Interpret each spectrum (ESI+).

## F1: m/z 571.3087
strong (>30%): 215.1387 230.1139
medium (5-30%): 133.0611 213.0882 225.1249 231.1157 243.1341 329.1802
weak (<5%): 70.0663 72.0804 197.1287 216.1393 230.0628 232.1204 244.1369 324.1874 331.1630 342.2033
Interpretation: Likely formula C25H42N6O9 ([M+H]+, ion C25H43N6O9+). Class: Polypeptides. tR 3.0 min.
Ranked candidates for C25H42N6O9 [M+H]+: CCC(C)C(NC(=O)C(N)CCC(=O)O)C(=O)NC(C(=O)N1CCCC1C(=O)NC(CC(N)=O)C(=O)O)C(C)C: 49%; other: 51%
Fragment ions: m/z 133.0611 C4H9N2O3+; m/z 197.1287 C10H17N2O2+; m/z 213.0882 C10H9N6+; m/z 215.1387 C10H19N2O3+; m/z 230.1139 C9H16N3O4+; m/z 243.1341 C11H19N2O4+; m/z 329.1802 C13H29O9+

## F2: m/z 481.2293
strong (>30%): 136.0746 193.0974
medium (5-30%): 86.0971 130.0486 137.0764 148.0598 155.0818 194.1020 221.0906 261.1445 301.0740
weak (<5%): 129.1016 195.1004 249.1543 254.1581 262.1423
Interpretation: Likely formula C22H32N4O8 ([M+H]+, ion C22H33N4O8+). Class: Polypeptides. tR 3.0 min.
Ranked candidates for C22H32N4O8 [M+H]+: CC(C)CC(NC(=O)C(Cc1ccc(O)cc1)NC(=O)CN)C(=O)NC(CCC(=O)O)C(=O)O (in silico): 17%; other: 83%
Fragment ions: m/z 86.0971 C5H12N+; m/z 136.0746 C6H8N4+•; m/z 148.0598 C5H10NO4+; m/z 155.0818 C7H11N2O2+; m/z 193.0974 C10H13N2O2+; m/z 261.1445 C11H21N2O5+

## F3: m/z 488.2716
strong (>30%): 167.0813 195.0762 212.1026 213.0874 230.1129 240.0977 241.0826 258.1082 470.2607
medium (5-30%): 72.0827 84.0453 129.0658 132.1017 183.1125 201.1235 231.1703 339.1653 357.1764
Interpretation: Likely formula C21H37N5O8 ([M+H]+, ion C21H38N5O8+). tR 3.0 min.
Ranked candidates for C21H37N5O8 [M+H]+: CC(C)CC(NC(=O)C(NC(=O)C(CCC(=O)O)NC(=O)C(N)CCC(N)=O)C(C)C)C(=O)O (in silico): 8%; CCC(C)C(NC(=O)C(NC(=O)C(CCC(=O)O)NC(=O)C(N)CCC(N)=O)C(C)C)C(=O)O (in silico): 5%; other: 87%
Fragment ions: m/z 84.0453 C4H6NO+; m/z 129.0658 C5H9N2O2+; m/z 132.1017 C6H14NO2+; m/z 167.0813 C8H11N2O2+; m/z 183.1125 C9H15N2O2+; m/z 195.0762 C9H11N2O3+; m/z 201.1235 C9H17N2O3+; m/z 212.1026 C9H14N3O3+; m/z 213.0874 C9H13N2O4+; m/z 230.1129 C9H16N3O4+; m/z 231.1703 C11H23N2O3+; m/z 240.0977 C10H14N3O4+; m/z 241.0826 C10H13N2O5+; m/z 258.1082 C10H16N3O5+; m/z 339.1653 C15H23N4O5+; m/z 357.1764 C15H25N4O6+; m/z 470.2607 C21H36N5O7+

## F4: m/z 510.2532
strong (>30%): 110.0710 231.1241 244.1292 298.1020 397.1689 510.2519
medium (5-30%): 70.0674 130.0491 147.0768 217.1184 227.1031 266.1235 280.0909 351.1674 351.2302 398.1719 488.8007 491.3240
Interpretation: Likely formula C21H37N5O8 ([M+Na]+, ion C21H37N5NaO8+). This ion alone may not settle the call. tR 3.1 min.
Fragment ions: m/z 110.0710 C5H8N3+; m/z 130.0491 C5H8NO3+; m/z 147.0768 C5H11N2O3+; m/z 217.1184 C9H17N2O4+; m/z 227.1031 C10H15N2O4+; m/z 231.1241 C12H15N4O+; m/z 244.1292 C10H18N3O4+; m/z 280.0909 C10H15N3NaO5+; m/z 298.1020 C10H17N3NaO6+; m/z 397.1689 C15H26N4NaO7+; m/z 510.2519 C21H37N5NaO8+ (precursor)

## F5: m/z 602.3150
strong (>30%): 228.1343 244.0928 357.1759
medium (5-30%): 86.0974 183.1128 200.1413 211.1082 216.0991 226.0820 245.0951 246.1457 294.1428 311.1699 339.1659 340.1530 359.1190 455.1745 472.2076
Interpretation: Likely formula C25H43N7O10 ([M+H]+, ion C25H44N7O10+). tR 3.3 min.
Fragment ions: m/z 86.0974 C5H12N+; m/z 183.1128 C9H15N2O2+; m/z 211.1082 C10H15N2O3+; m/z 216.0991 C9H10N7+; m/z 226.0820 C9H12N3O4+; m/z 228.1343 C10H18N3O3+; m/z 244.0928 C9H14N3O5+; m/z 311.1699 C13H27O8+; m/z 340.1530 C17H24O7+•; m/z 359.1190 C13H19N4O8+; m/z 455.1745 C17H25N7O8+•

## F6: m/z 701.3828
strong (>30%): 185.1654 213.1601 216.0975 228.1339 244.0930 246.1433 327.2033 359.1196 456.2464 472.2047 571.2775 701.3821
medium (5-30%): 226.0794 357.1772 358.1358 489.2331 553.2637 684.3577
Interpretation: Likely formula C30H52N8O11 ([M+H]+, ion C30H53N8O11+). Class: Carboxylic acids and derivatives. tR 3.5 min.
Fragment ions: m/z 185.1654 C10H21N2O+; m/z 213.1601 C11H21N2O2+; m/z 216.0975 C8H14N3O4+; m/z 228.1339 C10H18N3O3+; m/z 244.0930 C9H14N3O5+; m/z 456.2464 C20H34N5O7+; m/z 472.2047 C19H30N5O9+; m/z 489.2331 C23H37O11+; m/z 684.3577 C30H50N7O11+; m/z 701.3821 C30H53N8O11+ (precursor)

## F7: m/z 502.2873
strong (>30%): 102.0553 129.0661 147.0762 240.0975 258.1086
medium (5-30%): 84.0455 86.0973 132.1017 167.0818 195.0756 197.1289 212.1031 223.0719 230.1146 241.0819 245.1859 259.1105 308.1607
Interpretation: Likely formula C22H39N5O8 ([M+H]+, ion C22H40N5O8+). tR 3.6 min.
Fragment ions: m/z 86.0973 C5H12N+; m/z 102.0553 C4H8NO2+; m/z 129.0661 C5H9N2O2+; m/z 132.1017 C6H14NO2+; m/z 147.0762 C5H11N2O3+; m/z 167.0818 C8H11N2O2+; m/z 197.1289 C10H17N2O2+; m/z 212.1031 C9H14N3O3+; m/z 223.0719 C10H11N2O4+; m/z 230.1146 C9H16N3O4+; m/z 240.0975 C10H14N3O4+; m/z 241.0819 C10H13N2O5+; m/z 245.1859 C12H25N2O3+; m/z 258.1086 C10H16N3O5+; m/z 308.1607 C15H22N3O4+

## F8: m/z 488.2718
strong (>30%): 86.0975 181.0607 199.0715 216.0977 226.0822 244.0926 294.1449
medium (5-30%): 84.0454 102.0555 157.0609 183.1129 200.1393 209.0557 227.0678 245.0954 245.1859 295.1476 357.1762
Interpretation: Likely formula C21H37N5O8 ([M+H]+, ion C21H38N5O8+). tR 3.6 min.
Ranked candidates for C21H37N5O8 [M+H]+: CC(C)CC(NC(=O)C(CC(C)C)NC(=O)C(CC(N)=O)NC(=O)C(N)CCC(=O)O)C(=O)O (in silico): 6%; CCC(C)C(NC(=O)C(CC(N)=O)NC(=O)C(N)CCC(=O)O)C(=O)NC(CC(C)C)C(=O)O (in silico): 5%; CCC(C)C(NC(=O)C(CC(C)C)NC(=O)C(CC(N)=O)NC(=O)C(N)CCC(=O)O)C(=O)O (in silico): 3%; other: 86%
Fragment ions: m/z 84.0454 C4H6NO+; m/z 86.0975 C5H12N+; m/z 102.0555 C4H8NO2+; m/z 157.0609 C6H9N2O3+; m/z 181.0607 C8H9N2O3+; m/z 183.1129 C9H15N2O2+; m/z 199.0715 C8H11N2O4+; m/z 200.1393 C9H18N3O2+; m/z 209.0557 C9H9N2O4+; m/z 216.0977 C8H14N3O4+; m/z 226.0822 C9H12N3O4+; m/z 244.0926 C9H14N3O5+; m/z 245.1859 C12H25N2O3+; m/z 294.1449 C14H20N3O4+; m/z 357.1762 C15H25N4O6+

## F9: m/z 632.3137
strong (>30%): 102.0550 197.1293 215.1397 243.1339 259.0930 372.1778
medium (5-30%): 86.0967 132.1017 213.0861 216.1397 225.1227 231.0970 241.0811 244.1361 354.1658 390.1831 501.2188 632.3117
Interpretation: Likely formula C27H45N5O12 ([M+H]+, ion C27H46N5O12+). Class: Carboxylic acids and derivatives. tR 3.6 min.
Fragment ions: m/z 86.0967 C5H12N+; m/z 102.0550 C4H8NO2+; m/z 132.1017 C6H14NO2+; m/z 197.1293 C10H17N2O2+; m/z 213.0861 C7H11N5O3+•; m/z 215.1397 C10H19N2O3+; m/z 225.1227 C11H17N2O3+; m/z 231.0970 C9H15N2O5+; m/z 243.1339 C11H19N2O4+; m/z 259.0930 C10H15N2O6+; m/z 354.1658 C16H24N3O6+; m/z 372.1778 C16H26N3O7+; m/z 390.1831 C11H28N5O10+; m/z 501.2188 C21H33N4O10+; m/z 632.3117 C27H46N5O12+ (precursor)

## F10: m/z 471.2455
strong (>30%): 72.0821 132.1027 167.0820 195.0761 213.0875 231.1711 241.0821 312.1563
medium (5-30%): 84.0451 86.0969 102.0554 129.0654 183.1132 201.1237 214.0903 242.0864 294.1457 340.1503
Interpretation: The ion is C21H35N4O8+. This ion alone may not settle the call. tR 3.7 min.
Fragment ions: m/z 84.0451 C4H6NO+; m/z 86.0969 C5H12N+; m/z 102.0554 C4H8NO2+; m/z 129.0654 C5H9N2O2+; m/z 132.1027 C6H14NO2+; m/z 167.0820 C8H11N2O2+; m/z 183.1132 C9H15N2O2+; m/z 195.0761 C9H11N2O3+; m/z 201.1237 C9H17N2O3+; m/z 213.0875 C9H13N2O4+; m/z 231.1711 C11H23N2O3+; m/z 241.0821 C10H13N2O5+; m/z 294.1457 C14H20N3O4+; m/z 312.1563 C14H22N3O5+; m/z 340.1503 C15H22N3O6+

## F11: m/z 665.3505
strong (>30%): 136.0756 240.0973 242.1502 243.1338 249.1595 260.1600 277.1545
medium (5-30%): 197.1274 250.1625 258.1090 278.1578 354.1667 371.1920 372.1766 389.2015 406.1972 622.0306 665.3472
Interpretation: Likely formula C31H48N6O10 ([M+H]+, ion C31H49N6O10+). tR 3.8 min.
Ranked candidates for C31H48N6O10 [M+H]+: CC(C)CC(NC(=O)C(CCC(N)=O)NC(=O)C(CCC(=O)O)NC(=O)C(CC(C)C)NC(=O)C(N)Cc1ccc(O)cc1)C(=O)O (in silico): 7%; CCC(C)C(NC(=O)C(CCC(N)=O)NC(=O)C(CCC(=O)O)NC(=O)C(CC(C)C)NC(=O)C(N)Cc1ccc(O)cc1)C(=O)O (in silico): 4%; CCC(C)C(NC(=O)C(N)Cc1ccc(O)cc1)C(=O)NC(CCC(=O)O)C(=O)NC(CCC(N)=O)C(=O)NC(CC(C)C)C(=O)O (in silico): 3%; other: 86%
Fragment ions: m/z 136.0756 C8H10NO+; m/z 197.1274 C8H15N5O+•; m/z 240.0973 C10H14N3O4+; m/z 242.1502 C11H20N3O3+; m/z 243.1338 C11H19N2O4+; m/z 249.1595 C14H21N2O2+; m/z 258.1090 C10H16N3O5+; m/z 260.1600 C11H22N3O4+; m/z 277.1545 C15H21N2O3+; m/z 354.1667 C16H24N3O6+; m/z 372.1766 C16H26N3O7+; m/z 406.1972 C20H28N3O6+; m/z 665.3472 C31H49N6O10+ (precursor)

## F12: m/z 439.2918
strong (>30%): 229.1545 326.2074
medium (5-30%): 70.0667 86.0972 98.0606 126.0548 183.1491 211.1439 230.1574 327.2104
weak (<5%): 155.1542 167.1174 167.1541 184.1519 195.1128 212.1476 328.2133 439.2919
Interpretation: Likely formula C22H38N4O5 ([M+H]+, ion C22H39N4O5+). tR 3.8 min.
Ranked candidates for C22H38N4O5 [M+H]+: CC(C)CC(N)C(=O)N1CCCC1C(=O)N1CCCC1C(=O)NC(CC(C)C)C(=O)O: 9%; CCC(C)C(N)C(=O)N1CCCC1C(=O)N1CCCC1C(=O)NC(CC(C)C)C(=O)O (in silico): 7%; CCC(C)C(NC(=O)C1CCCN1C(=O)C1CCCN1C(=O)C(N)CC(C)C)C(=O)O (in silico): 4%; CCC(C)C(N)C(=O)N1CCCC1C(=O)N1CCCC1C(=O)NC(C(=O)O)C(C)CC (in silico): 4%; other: 76%
Fragment ions: m/z 86.0972 C5H12N+; m/z 98.0606 C5H8NO+; m/z 126.0548 C6H8NO2+; m/z 183.1491 C10H19N2O+; m/z 211.1439 C11H19N2O2+; m/z 229.1545 C11H21N2O3+; m/z 326.2074 C16H28N3O4+; m/z 439.2919 C22H39N4O5+ (precursor)

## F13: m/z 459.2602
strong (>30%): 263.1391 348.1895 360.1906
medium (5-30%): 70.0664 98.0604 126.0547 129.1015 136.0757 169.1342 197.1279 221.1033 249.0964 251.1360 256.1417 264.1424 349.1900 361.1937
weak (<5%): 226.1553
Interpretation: Likely formula C24H34N4O5 ([M+H]+, ion C24H35N4O5+). tR 3.8 min.
Ranked candidates for C24H34N4O5 [M+H]+: CC(C)C(N)C(=O)N1CCCC1C(=O)N1CCCC1C(=O)NC(Cc1ccccc1)C(=O)O (in silico): 22%; other: 78%
Fragment ions: m/z 98.0604 C5H8NO+; m/z 126.0547 C6H8NO2+; m/z 129.1015 C6H13N2O+; m/z 136.0757 C8H10NO+; m/z 169.1342 C9H17N2O+; m/z 197.1279 C10H17N2O2+; m/z 221.1033 C10H13N4O2+; m/z 226.1553 C11H20N3O2+; m/z 251.1360 C8H19N4O5+; m/z 263.1391 C14H19N2O3+; m/z 360.1906 C19H26N3O4+

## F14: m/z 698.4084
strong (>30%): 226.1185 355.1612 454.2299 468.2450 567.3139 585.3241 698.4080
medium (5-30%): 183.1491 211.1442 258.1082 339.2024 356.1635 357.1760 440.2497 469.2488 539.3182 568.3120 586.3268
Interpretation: Likely formula C32H55N7O10 ([M+H]+, ion C32H56N7O10+). tR 3.9 min.
Fragment ions: m/z 183.1491 C10H19N2O+; m/z 211.1442 C11H19N2O2+; m/z 226.1185 C10H16N3O3+; m/z 258.1082 C10H16N3O5+; m/z 454.2299 C20H32N5O7+; m/z 468.2450 C21H34N5O7+; m/z 539.3182 C25H43N6O7+; m/z 567.3139 C26H43N6O8+; m/z 585.3241 C26H45N6O9+; m/z 698.4080 C32H56N7O10+ (precursor)

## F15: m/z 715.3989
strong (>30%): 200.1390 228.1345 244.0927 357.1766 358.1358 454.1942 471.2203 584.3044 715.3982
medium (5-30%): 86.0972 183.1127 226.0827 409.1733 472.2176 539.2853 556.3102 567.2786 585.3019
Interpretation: Likely formula C31H54N8O11 ([M+H]+, ion C31H55N8O11+). tR 3.9 min.
Fragment ions: m/z 86.0972 C5H12N+; m/z 183.1127 C9H15N2O2+; m/z 200.1390 C9H18N3O2+; m/z 228.1345 C10H18N3O3+; m/z 244.0927 C9H14N3O5+; m/z 454.1942 C19H28N5O8+; m/z 471.2203 C19H31N6O8+; m/z 472.2176 C22H34NO10+; m/z 715.3982 C31H55N8O11+ (precursor)

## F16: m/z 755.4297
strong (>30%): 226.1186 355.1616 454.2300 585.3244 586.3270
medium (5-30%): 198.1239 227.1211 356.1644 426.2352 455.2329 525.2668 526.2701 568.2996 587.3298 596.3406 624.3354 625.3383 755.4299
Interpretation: Likely formula C34H58N8O11 ([M+H]+, ion C34H59N8O11+). tR 4.0 min.
Fragment ions: m/z 198.1239 C9H16N3O2+; m/z 226.1186 C10H16N3O3+; m/z 525.2668 C23H37N6O8+; m/z 585.3244 C26H45N6O9+; m/z 596.3406 C27H46N7O8+; m/z 624.3354 C28H46N7O9+; m/z 755.4299 C34H59N8O11+ (precursor)

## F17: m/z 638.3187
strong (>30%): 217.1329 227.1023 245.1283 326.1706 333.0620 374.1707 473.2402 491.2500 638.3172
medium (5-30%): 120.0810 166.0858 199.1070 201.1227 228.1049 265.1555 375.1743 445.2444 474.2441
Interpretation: Likely formula C33H43N5O8 ([M+H]+, ion C33H44N5O8+). tR 4.4 min.
Ranked candidates for C33H43N5O8 [M+H]+: CC(C)C(NC(=O)C(CCC(=O)O)NC(=O)C1CCCN1C(=O)C(N)Cc1ccccc1)C(=O)NC(Cc1ccccc1)C(=O)O (in silico): 22%; other: 78%
Fragment ions: m/z 120.0810 C8H10N+; m/z 166.0858 C9H12NO2+; m/z 199.1070 C9H15N2O3+; m/z 201.1227 C9H17N2O3+; m/z 217.1329 C13H17N2O+; m/z 227.1023 C10H15N2O4+; m/z 245.1283 C14H17N2O2+; m/z 265.1555 C14H21N2O3+; m/z 326.1706 C15H24N3O5+; m/z 374.1707 C19H24N3O5+; m/z 445.2444 C23H33N4O5+; m/z 473.2402 C24H33N4O6+; m/z 491.2500 C24H35N4O7+; m/z 638.3172 C33H44N5O8+ (precursor)

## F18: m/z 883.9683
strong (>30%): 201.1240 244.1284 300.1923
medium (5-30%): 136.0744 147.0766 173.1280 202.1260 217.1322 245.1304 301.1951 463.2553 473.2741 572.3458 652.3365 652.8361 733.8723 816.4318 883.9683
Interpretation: Unassigned. tR 4.4 min.

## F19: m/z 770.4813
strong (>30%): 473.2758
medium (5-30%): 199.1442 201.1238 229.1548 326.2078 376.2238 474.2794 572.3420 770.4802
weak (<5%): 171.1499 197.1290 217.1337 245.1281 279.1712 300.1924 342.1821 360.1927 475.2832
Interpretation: Likely formula C40H63N7O8 ([M+H]+, ion C40H64N7O8+). Class: Polypeptides. tR 4.8 min.
Ranked candidates for C40H63N7O8 [M+H]+: CC(C)CC(NC(=O)C(Cc1ccccc1)NC(=O)C1CCCN1C(=O)C1CCCN1C(=O)C(NC(=O)C(NC(=O)C(N)C(C)C)C(C)C)C(C)C)C(=O)O (in silico): 15%; other: 85%
Fragment ions: m/z 199.1442 C10H19N2O2+; m/z 201.1238 C9H17N2O3+; m/z 229.1548 C11H21N2O3+; m/z 245.1281 C14H17N2O2+; m/z 473.2758 C25H37N4O5+; m/z 572.3420 C25H46N7O8+; m/z 770.4802 C40H64N7O8+ (precursor)

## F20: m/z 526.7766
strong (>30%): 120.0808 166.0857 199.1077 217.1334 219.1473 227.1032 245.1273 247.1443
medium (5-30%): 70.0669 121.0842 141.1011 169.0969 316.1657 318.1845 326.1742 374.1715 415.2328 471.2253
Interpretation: Unknown. tR 5.0 min.

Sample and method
Source given for the study: food fermentation metagenome
MS platform: maXis
Material: havarti cheese
Food item: havarti cheese
Extract: ethanol
Method: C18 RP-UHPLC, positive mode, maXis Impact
Dataset: GFOP - Food - Plate6 chocolate tea egg
